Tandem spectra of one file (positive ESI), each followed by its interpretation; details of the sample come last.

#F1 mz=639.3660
peak(145.1041, 19.2) / peak(157.1019, 29.5) / peak(171.1154, 27.3) / peak(183.1139, 19.5) / peak(249.0748, 70.3) / peak(249.1604, 64.4) / peak(250.1717, 31.7) C14H21FN3+ / peak(251.1786, 84.6) C14H22FN3+•
peak(263.0534, 98.8) / peak(264.0612, 24.2) C11H10N3O5+ / peak(265.0669, 22.4) / peak(282.2733, 30.0) / peak(375.3069, 35.8) / peak(376.3084, 49.8) / peak(377.3112, 29.5) / peak(377.3252, 22.6)
peak(461.1810, 20.0) / peak(497.2263, 19.2) C20H30FN8O6+ / peak(513.2341, 57.1) C21H32FN7O7+• / peak(515.2462, 100.0) / peak(621.3522, 33.1) C29H46FN8O6+ (loss of H2O) / peak(639.3646, 99.3) precursor
-> Ion C29H48FN8O7+; neutral C29H47FN8O7, RDBE 10; structure open. Retention time: 8.3 min.

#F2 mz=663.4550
peak(439.2063, 8.9) C26H32O4P+ / peak(440.2057, 5.0) / peak(495.2680, 88.6) C30H40O4P+ / peak(496.2647, 26.9) / peak(497.2770, 3.2) / peak(551.3282, 100.0) C34H48O4P+ / peak(551.3709, 4.0) / peak(552.3347, 55.1)
peak(553.3253, 4.3) / peak(607.3896, 81.0) C38H56O4P+ (loss of C4H8) / peak(608.3942, 36.5) / peak(609.4062, 7.2) / peak(663.4538, 30.6) precursor
-> Tris(2,4-di-tert-butylphenyl)phosphate, C42H63O4P, [M+H]+, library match (level 2). SMILES CC(C)(C)c1ccc(OP(=O)(Oc2ccc(C(C)(C)C)cc2C(C)(C)C)Oc2ccc(C(C)(C)C)cc2C(C)(C)C)c(C(C)(C)C)c1. Compound class: Organic acids and derivatives / Organic phosphoric acids and derivatives. Retention time: 7.9 min.

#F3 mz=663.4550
peak(439.2012, 4.9) / peak(495.2679, 81.3) C30H40O4P+ / peak(496.2687, 22.5) / peak(497.2750, 6.6) / peak(551.3286, 100.0) C34H48O4P+ / peak(552.3333, 38.6) / peak(553.3282, 5.8) / peak(607.3905, 52.1) C38H56O4P+ (loss of C4H8)
peak(608.3818, 16.3) / peak(608.4036, 20.2) / peak(609.3776, 3.4)
-> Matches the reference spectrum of Tris(2,4-di-tert-butylphenyl)phosphate. Formula C42H63O4P, ion [M+H]+, structure CC(C)(C)c1ccc(OP(=O)(Oc2ccc(C(C)(C)C)cc2C(C)(C)C)Oc2ccc(C(C)(C)C)cc2C(C)(C)C)c(C(C)(C)C)c1. (Organic acids and derivatives / Organic phosphoric acids and derivatives). Retention time: 7.9 min.

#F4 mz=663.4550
peak(439.2025, 10.7) C26H32O4P+ / peak(495.2665, 85.1) C30H40O4P+ / peak(496.2395, 3.7) / peak(496.2704, 21.6) / peak(497.2787, 5.0) / peak(551.3298, 100.0) C34H48O4P+ / peak(552.3345, 39.4) / peak(553.3367, 6.8)
peak(607.3931, 71.1) C38H56O4P+ (loss of C4H8) / peak(608.3937, 28.5) / peak(609.3975, 7.7) / peak(663.4587, 27.3) precursor
-> Level 2: Tris(2,4-di-tert-butylphenyl)phosphate | C42H63O4P | [M+H]+ | c1c(C(C)(C)C)ccc(OP(=O)(Oc2ccc(C(C)(C)C)cc2C(C)(C)C)Oc2ccc(C(C)(C)C)cc2C(C)(C)C)c1C(C)(C)C. (Organic phosphoric acids and derivatives). Retention time: 7.9 min.

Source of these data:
Instrument: Xevo TQ MS
Sample: run type: pooled QC
Title: L psaliote H35 pure compared on three substrates
